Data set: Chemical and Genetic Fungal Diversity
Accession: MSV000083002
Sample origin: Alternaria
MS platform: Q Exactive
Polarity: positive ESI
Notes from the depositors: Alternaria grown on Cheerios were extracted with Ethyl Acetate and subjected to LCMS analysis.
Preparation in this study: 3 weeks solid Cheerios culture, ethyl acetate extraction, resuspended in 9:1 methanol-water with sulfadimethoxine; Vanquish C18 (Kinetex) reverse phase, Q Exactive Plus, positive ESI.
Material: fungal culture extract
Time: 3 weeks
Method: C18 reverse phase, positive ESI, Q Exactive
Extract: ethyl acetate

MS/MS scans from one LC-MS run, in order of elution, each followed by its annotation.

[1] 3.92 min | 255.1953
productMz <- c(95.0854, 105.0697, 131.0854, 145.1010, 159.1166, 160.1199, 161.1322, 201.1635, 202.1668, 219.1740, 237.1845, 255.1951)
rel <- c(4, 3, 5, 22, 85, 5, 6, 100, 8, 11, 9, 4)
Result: Likely formula C15H26O3 ([M+H]+, ion C15H27O3+). (p = 0.97).
Peaks: 131.0854 = C10H11+ | 159.1166 = C12H15+ | 161.1322 = C12H17+ | 201.1635 = C15H21+ | 219.1740 = C15H23O+ | 237.1845 = C15H25O2+ | 255.1951 = C15H27O3+ (precursor)

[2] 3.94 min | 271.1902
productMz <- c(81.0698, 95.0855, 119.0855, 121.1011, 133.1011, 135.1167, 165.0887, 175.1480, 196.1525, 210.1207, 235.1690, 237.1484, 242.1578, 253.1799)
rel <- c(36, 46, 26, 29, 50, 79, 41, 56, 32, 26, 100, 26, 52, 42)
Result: Likely formula C15H26O4 ([M+H]+, ion C15H27O4+). (p = 0.92).
Peaks: 81.0698 = C6H9+ | 95.0855 = C7H11+ | 119.0855 = C9H11+ | 133.1011 = C10H13+ | 135.1167 = C10H15+ | 175.1480 = C13H19+ | 235.1690 = C15H23O2+ | 237.1484 = C14H21O3+ | 253.1799 = C15H25O3+

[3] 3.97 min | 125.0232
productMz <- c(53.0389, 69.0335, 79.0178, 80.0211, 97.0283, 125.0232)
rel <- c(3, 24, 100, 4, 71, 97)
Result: The ion is C6H5O3+. (p = 1.00).
Peaks: 69.0335 = C4H5O+ | 79.0178 = C5H3O+ | 97.0283 = C5H5O2+ | 125.0232 = C6H5O3+ (precursor)

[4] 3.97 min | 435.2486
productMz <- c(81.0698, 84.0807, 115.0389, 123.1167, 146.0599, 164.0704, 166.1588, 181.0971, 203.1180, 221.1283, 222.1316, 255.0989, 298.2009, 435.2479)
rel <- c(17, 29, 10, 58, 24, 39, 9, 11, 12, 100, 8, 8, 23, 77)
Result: Likely formula C23H34N2O6 ([M+H]+, ion C23H35N2O6+). Likely class: Benzene and substituted derivatives. (p = 0.98).
Peaks: 81.0698 = C6H9+ | 84.0807 = C5H10N+ | 115.0389 = C5H7O3+ | 123.1167 = C9H15+ | 146.0599 = C9H8NO+ | 164.0704 = C9H10NO2+ | 166.1588 = C11H20N+ | 181.0971 = C9H13N2O2+ | 203.1180 = C12H15N2O+ | 221.1283 = C12H17N2O2+ | 298.2009 = C16H28NO4+ | 435.2479 = C23H35N2O6+ (precursor)

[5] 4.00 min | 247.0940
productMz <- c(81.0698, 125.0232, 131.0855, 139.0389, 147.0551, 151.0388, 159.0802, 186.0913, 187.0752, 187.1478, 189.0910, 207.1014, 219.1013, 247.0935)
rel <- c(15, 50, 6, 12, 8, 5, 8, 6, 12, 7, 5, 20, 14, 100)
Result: The ion is C12H16NaO4+. This ion alone may not settle the call. (p = 0.93).
Peaks: 81.0698 = C6H9+ | 125.0232 = C6H5O3+ | 131.0855 = C10H11+ | 139.0389 = C7H7O3+ | 151.0388 = C8H7O3+ | 159.0802 = C11H11O+ | 187.0752 = C12H11O2+ | 189.0910 = C12H13O2+ | 207.1014 = C12H15O3+ | 247.0935 = C12H16NaO4+ (precursor)

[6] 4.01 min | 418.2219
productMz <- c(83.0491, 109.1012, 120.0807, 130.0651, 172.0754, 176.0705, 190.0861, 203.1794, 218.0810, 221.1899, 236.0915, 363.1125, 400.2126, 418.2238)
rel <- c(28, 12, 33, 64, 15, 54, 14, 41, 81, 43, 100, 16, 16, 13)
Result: The ion is C23H32NO6+. Likely class: Carboxylic acids and derivatives. (p = 1.00).
Peaks: 83.0491 = C5H7O+ | 109.1012 = C8H13+ | 120.0807 = C8H10N+ | 130.0651 = C9H8N+ | 172.0754 = C11H10NO+ | 176.0705 = C10H10NO2+ | 190.0861 = C11H12NO2+ | 203.1794 = C15H23+ | 218.0810 = C12H12NO3+ | 221.1899 = C15H25O+ | 236.0915 = C12H14NO4+ | 400.2126 = C23H30NO5+ | 418.2238 = C23H32NO6+ (precursor)

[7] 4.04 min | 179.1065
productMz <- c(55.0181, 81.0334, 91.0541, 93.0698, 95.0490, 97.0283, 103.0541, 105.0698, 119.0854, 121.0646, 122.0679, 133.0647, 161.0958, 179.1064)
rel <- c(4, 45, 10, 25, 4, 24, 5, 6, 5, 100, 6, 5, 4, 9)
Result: The ion is C11H15O2+. (p = 1.00).
Peaks: 81.0334 = C5H5O+ | 91.0541 = C7H7+ | 93.0698 = C7H9+ | 95.0490 = C6H7O+ | 97.0283 = C5H5O2+ | 103.0541 = C8H7+ | 105.0698 = C8H9+ | 119.0854 = C9H11+ | 121.0646 = C8H9O+ | 133.0647 = C9H9O+ | 161.0958 = C11H13O+ | 179.1064 = C11H15O2+ (precursor)

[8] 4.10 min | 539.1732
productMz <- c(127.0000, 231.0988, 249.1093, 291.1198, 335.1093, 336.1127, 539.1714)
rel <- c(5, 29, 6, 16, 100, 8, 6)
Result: Likely formula C23H32O13 ([M+Na]+, ion C23H32NaO13+). (p = 0.98).
Peaks: 127.0000 = C3H4NaO4+ | 231.0988 = C12H16NaO3+ | 249.1093 = C12H18NaO4+ | 291.1198 = C14H20NaO5+ | 335.1093 = C15H20NaO7+ | 539.1714 = C23H32NaO13+ (precursor)

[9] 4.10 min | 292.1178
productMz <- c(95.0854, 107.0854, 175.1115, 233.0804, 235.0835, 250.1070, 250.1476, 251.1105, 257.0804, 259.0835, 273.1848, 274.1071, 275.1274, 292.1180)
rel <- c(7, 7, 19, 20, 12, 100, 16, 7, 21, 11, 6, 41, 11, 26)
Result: The ion is C15H18NO5+. (p = 0.96).
Peaks: 95.0854 = C7H11+ | 107.0854 = C8H11+ | 175.1115 = C12H15O+ | 233.0804 = C13H13O4+ | 235.0835 = C12H13NO4+• | 250.1070 = C13H16NO4+ | 257.0804 = C15H13O4+ | 259.0835 = C14H13NO4+• | 274.1071 = C15H16NO4+ | 292.1180 = C15H18NO5+ (precursor)

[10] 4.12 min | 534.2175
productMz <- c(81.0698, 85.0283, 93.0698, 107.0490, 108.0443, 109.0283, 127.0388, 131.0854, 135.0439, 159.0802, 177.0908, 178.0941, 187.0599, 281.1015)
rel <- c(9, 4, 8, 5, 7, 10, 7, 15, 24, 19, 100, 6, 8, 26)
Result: Likely formula C23H32O13 ([M+NH4]+, ion C23H36NO13+). (p = 0.99).
Peaks: 81.0698 = C6H9+ | 85.0283 = C4H5O2+ | 93.0698 = C7H9+ | 107.0490 = C7H7O+ | 109.0283 = C6H5O2+ | 127.0388 = C6H7O3+ | 131.0854 = C10H11+ | 135.0439 = C8H7O2+ | 159.0802 = C11H11O+ | 177.0908 = C11H13O2+ | 187.0599 = C8H11O5+ | 281.1015 = C14H17O6+

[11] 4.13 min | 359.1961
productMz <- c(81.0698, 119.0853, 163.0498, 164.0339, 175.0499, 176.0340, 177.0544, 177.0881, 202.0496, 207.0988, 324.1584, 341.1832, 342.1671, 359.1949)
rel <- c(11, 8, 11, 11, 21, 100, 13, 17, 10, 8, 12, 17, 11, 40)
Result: Likely formula C20H26N2O4 ([M+H]+, ion C20H27N2O4+). (p = 0.82).
Peaks: 81.0698 = C6H9+ | 119.0853 = C9H11+ | 163.0498 = C8H7N2O2+ | 164.0339 = C8H6NO3+ | 175.0499 = C9H7N2O2+ | 176.0340 = C9H6NO3+ | 177.0544 = C10H9O3+ | 202.0496 = C11H8NO3+ | 324.1584 = C20H22NO3+ | 359.1949 = C20H27N2O4+ (precursor)

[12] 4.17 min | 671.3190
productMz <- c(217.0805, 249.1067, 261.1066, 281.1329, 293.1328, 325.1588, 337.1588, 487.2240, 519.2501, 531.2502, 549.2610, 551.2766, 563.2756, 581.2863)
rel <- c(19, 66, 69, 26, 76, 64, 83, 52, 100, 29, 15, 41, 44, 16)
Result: Unassigned.

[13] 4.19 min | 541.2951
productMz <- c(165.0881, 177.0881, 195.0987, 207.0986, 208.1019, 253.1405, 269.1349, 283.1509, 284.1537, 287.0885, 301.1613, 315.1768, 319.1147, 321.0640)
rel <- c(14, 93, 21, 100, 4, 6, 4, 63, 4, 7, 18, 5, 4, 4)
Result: No confident match or formula.

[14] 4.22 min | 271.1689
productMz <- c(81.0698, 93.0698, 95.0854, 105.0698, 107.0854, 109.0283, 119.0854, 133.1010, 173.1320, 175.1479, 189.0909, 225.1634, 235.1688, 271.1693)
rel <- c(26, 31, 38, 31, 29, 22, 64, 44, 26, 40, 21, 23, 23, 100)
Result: The ion is C18H23O2+. (p = 0.99).
Peaks: 81.0698 = C6H9+ | 93.0698 = C7H9+ | 95.0854 = C7H11+ | 105.0698 = C8H9+ | 107.0854 = C8H11+ | 109.0283 = C6H5O2+ | 119.0854 = C9H11+ | 133.1010 = C10H13+ | 173.1320 = C13H17+ | 175.1479 = C13H19+ | 189.0909 = C12H13O2+ | 225.1634 = C17H21+ | 271.1693 = C18H23O2+ (precursor)

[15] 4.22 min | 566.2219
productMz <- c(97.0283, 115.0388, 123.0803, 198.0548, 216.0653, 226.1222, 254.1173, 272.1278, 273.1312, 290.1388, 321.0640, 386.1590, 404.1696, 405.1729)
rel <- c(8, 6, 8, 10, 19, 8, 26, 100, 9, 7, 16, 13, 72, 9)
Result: The ion is C27H36NO12+. (p = 1.00).
Peaks: 97.0283 = C5H5O2+ | 115.0388 = C5H7O3+ | 123.0803 = C8H11O+ | 198.0548 = C12H8NO2+ | 216.0653 = C12H10NO3+ | 226.1222 = C15H16NO+ | 254.1173 = C16H16NO2+ | 272.1278 = C16H18NO3+ | 290.1388 = C16H20NO4+ | 386.1590 = C21H24NO6+ | 404.1696 = C21H26NO7+

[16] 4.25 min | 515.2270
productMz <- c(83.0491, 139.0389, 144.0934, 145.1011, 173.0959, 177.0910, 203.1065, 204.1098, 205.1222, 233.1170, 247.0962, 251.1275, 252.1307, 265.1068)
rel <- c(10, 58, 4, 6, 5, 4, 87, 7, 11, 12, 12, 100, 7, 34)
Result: The ion is C28H35O9+. (p = 0.93).
Peaks: 83.0491 = C5H7O+ | 139.0389 = C7H7O3+ | 145.1011 = C11H13+ | 173.0959 = C12H13O+ | 203.1065 = C13H15O2+ | 205.1222 = C13H17O2+ | 233.1170 = C14H17O3+ | 247.0962 = C14H15O4+ | 251.1275 = C14H19O4+ | 265.1068 = C14H17O5+

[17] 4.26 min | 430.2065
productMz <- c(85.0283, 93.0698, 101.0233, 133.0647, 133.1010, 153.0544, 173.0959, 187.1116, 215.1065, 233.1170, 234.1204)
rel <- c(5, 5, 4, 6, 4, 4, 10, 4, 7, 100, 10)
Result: Likely formula C20H28O9 ([M+NH4]+, ion C20H32NO9+). (p = 0.98).
Peaks: 85.0283 = C4H5O2+ | 93.0698 = C7H9+ | 133.0647 = C9H9O+ | 133.1010 = C10H13+ | 153.0544 = C8H9O3+ | 173.0959 = C12H13O+ | 187.1116 = C13H15O+ | 215.1065 = C14H15O2+ | 233.1170 = C14H17O3+

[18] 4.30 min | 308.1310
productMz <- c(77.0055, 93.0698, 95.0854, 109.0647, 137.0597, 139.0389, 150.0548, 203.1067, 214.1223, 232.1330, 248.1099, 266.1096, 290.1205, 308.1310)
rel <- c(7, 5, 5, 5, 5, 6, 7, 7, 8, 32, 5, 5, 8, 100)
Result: Likely formula C16H21NO3S ([M+H]+, ion C16H22NO3S+). (p = 0.81).
Peaks: 77.0055 = C2H5OS+ | 93.0698 = C7H9+ | 95.0854 = C7H11+ | 109.0647 = C7H9O+ | 137.0597 = C8H9O2+ | 139.0389 = C7H7O3+ | 150.0548 = C8H8NO2+ | 203.1067 = C13H15O2+ | 214.1223 = C14H16NO+ | 232.1330 = C14H18NO2+ | 248.1099 = C14H18NOS+ | 290.1205 = C16H20NO2S+ | 308.1310 = C16H22NO3S+ (precursor)

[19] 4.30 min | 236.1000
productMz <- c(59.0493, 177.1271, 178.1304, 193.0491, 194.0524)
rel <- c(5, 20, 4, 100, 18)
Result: No confident match or formula.

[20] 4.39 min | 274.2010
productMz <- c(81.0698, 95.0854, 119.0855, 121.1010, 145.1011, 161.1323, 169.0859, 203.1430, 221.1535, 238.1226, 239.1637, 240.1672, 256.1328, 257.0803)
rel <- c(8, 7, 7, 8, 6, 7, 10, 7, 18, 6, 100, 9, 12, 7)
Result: Likely formula C14H24O4 ([M+NH4]+, ion C14H28NO4+). (p = 0.94).
Peaks: 81.0698 = C6H9+ | 95.0854 = C7H11+ | 119.0855 = C9H11+ | 145.1011 = C11H13+ | 161.1323 = C12H17+ | 203.1430 = C14H19O+ | 221.1535 = C14H21O2+ | 239.1637 = C14H23O3+

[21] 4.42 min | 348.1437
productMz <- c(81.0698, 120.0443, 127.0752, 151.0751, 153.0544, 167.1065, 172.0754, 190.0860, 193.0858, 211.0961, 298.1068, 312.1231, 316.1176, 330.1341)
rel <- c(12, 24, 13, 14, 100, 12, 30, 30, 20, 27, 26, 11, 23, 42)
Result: The ion is C18H22NO6+. (p = 0.98).
Peaks: 81.0698 = C6H9+ | 120.0443 = C7H6NO+ | 127.0752 = C7H11O2+ | 151.0751 = C9H11O2+ | 153.0544 = C8H9O3+ | 167.1065 = C10H15O2+ | 172.0754 = C11H10NO+ | 190.0860 = C11H12NO2+ | 193.0858 = C11H13O3+ | 211.0961 = C11H15O4+ | 298.1068 = C17H16NO4+ | 312.1231 = C18H18NO4+ | 316.1176 = C17H18NO5+ | 330.1341 = C18H20NO5+

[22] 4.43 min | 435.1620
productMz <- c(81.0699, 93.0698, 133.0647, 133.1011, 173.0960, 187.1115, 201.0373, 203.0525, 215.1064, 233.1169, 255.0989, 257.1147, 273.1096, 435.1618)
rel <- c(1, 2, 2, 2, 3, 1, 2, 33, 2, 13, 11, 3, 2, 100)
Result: Likely formula C20H28O9 ([M+Na]+, ion C20H28NaO9+). (p = 0.98).
Peaks: 81.0699 = C6H9+ | 93.0698 = C7H9+ | 133.0647 = C9H9O+ | 133.1011 = C10H13+ | 173.0960 = C12H13O+ | 187.1115 = C13H15O+ | 201.0373 = C6H10NaO6+ | 203.0525 = C6H12NaO6+ | 215.1064 = C14H15O2+ | 233.1169 = C14H17O3+ | 255.0989 = C14H16NaO3+ | 257.1147 = C14H18NaO3+ | 273.1096 = C14H18NaO4+ | 435.1618 = C20H28NaO9+ (precursor)

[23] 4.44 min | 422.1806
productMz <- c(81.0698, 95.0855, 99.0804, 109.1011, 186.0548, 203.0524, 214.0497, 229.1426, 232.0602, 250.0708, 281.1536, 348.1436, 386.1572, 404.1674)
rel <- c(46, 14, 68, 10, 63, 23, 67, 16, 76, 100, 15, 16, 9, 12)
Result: Tentative composition C21H28NO8+. (p = 0.59).
Peaks: 81.0698 = C6H9+ | 95.0855 = C7H11+ | 99.0804 = C6H11O+ | 109.1011 = C8H13+ | 186.0548 = C11H8NO2+ | 214.0497 = C12H8NO3+ | 229.1426 = C12H21O4+ | 232.0602 = C12H10NO4+ | 250.0708 = C12H12NO5+ | 281.1536 = C19H21O2+ | 348.1436 = C18H22NO6+

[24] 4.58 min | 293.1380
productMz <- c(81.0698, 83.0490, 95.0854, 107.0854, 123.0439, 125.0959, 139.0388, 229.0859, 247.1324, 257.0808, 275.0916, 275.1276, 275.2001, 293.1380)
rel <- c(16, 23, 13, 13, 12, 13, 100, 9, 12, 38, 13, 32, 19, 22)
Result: The ion is C16H21O5+. (p = 0.98).
Peaks: 81.0698 = C6H9+ | 83.0490 = C5H7O+ | 95.0854 = C7H11+ | 107.0854 = C8H11+ | 123.0439 = C7H7O2+ | 125.0959 = C8H13O+ | 139.0388 = C7H7O3+ | 229.0859 = C14H13O3+ | 247.1324 = C15H19O3+ | 275.1276 = C16H19O4+ | 293.1380 = C16H21O5+ (precursor)

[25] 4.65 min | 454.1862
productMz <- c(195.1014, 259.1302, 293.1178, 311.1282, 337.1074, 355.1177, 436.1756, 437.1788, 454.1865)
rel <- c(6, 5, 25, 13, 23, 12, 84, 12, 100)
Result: No annotation.

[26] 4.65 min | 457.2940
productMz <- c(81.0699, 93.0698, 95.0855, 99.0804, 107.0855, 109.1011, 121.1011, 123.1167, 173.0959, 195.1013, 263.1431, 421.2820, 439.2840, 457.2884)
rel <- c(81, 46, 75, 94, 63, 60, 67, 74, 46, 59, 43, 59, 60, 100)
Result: Unknown.

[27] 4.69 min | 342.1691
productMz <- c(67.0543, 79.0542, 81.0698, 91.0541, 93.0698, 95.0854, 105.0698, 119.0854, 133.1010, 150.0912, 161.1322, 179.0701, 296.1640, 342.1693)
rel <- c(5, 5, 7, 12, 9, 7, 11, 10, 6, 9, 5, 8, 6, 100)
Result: The ion is C20H24NO4+. (p = 0.99).
Peaks: 67.0543 = C5H7+ | 79.0542 = C6H7+ | 81.0698 = C6H9+ | 91.0541 = C7H7+ | 93.0698 = C7H9+ | 95.0854 = C7H11+ | 105.0698 = C8H9+ | 119.0854 = C9H11+ | 133.1010 = C10H13+ | 150.0912 = C9H12NO+ | 161.1322 = C12H17+ | 179.0701 = C10H11O3+ | 296.1640 = C19H22NO2+ | 342.1693 = C20H24NO4+ (precursor)

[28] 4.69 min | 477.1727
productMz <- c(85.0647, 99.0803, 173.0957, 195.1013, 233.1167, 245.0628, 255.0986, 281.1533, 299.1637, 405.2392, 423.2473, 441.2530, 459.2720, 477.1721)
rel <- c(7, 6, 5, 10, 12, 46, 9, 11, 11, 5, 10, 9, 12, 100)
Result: Likely formula C22H30O10 ([M+Na]+, ion C22H30NaO10+). (p = 0.97).
Peaks: 85.0647 = C5H9O+ | 99.0803 = C6H11O+ | 173.0957 = C12H13O+ | 195.1013 = C11H15O3+ | 233.1167 = C14H17O3+ | 245.0628 = C8H14NaO7+ | 255.0986 = C14H16NaO3+ | 281.1533 = C19H21O2+ | 299.1637 = C19H23O3+ | 477.1721 = C22H30NaO10+ (precursor)

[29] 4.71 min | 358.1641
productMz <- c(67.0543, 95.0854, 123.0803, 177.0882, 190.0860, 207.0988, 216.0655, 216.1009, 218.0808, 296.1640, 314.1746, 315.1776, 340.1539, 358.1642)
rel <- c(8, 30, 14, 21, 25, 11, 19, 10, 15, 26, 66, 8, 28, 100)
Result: The ion is C20H24NO5+. (p = 1.00).
Peaks: 67.0543 = C5H7+ | 95.0854 = C7H11+ | 123.0803 = C8H11O+ | 190.0860 = C11H12NO2+ | 216.0655 = C12H10NO3+ | 216.1009 = C13H14NO2+ | 218.0808 = C12H12NO3+ | 296.1640 = C19H22NO2+ | 314.1746 = C19H24NO3+ | 340.1539 = C20H22NO4+ | 358.1642 = C20H24NO5+ (precursor)

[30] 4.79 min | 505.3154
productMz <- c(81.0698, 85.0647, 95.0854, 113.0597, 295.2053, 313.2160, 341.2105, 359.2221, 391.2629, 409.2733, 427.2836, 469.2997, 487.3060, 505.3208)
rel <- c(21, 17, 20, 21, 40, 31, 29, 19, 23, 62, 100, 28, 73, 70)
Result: No confident match or formula.

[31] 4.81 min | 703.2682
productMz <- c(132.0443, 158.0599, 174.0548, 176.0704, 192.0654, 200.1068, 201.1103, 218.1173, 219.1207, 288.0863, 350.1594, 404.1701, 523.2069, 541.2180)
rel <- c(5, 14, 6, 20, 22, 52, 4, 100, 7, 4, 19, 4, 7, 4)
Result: Unassigned.

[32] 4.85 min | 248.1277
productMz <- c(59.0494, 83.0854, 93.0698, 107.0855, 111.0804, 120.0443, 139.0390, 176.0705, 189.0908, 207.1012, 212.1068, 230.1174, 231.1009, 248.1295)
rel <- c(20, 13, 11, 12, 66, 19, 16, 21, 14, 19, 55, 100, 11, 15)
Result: Likely formula C14H17NO3 ([M+H]+, ion C14H18NO3+). (p = 0.84).
Peaks: 59.0494 = C3H7O+ | 83.0854 = C6H11+ | 93.0698 = C7H9+ | 107.0855 = C8H11+ | 111.0804 = C7H11O+ | 120.0443 = C7H6NO+ | 139.0390 = C7H7O3+ | 176.0705 = C10H10NO2+ | 189.0908 = C12H13O2+ | 207.1012 = C12H15O3+ | 212.1068 = C14H14NO+ | 230.1174 = C14H16NO2+ | 231.1009 = C14H15O3+ | 248.1295 = C14H18NO3+ (precursor)

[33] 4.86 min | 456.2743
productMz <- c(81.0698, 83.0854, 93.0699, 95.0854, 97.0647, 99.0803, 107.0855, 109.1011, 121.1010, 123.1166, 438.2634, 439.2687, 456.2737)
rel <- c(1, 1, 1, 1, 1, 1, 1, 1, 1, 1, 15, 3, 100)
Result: The ion is C27H38NO5+. (p = 0.91).
Peaks: 81.0698 = C6H9+ | 95.0854 = C7H11+ | 99.0803 = C6H11O+ | 107.0855 = C8H11+ | 109.1011 = C8H13+ | 123.1166 = C9H15+ | 438.2634 = C27H36NO4+ | 456.2737 = C27H38NO5+ (precursor)
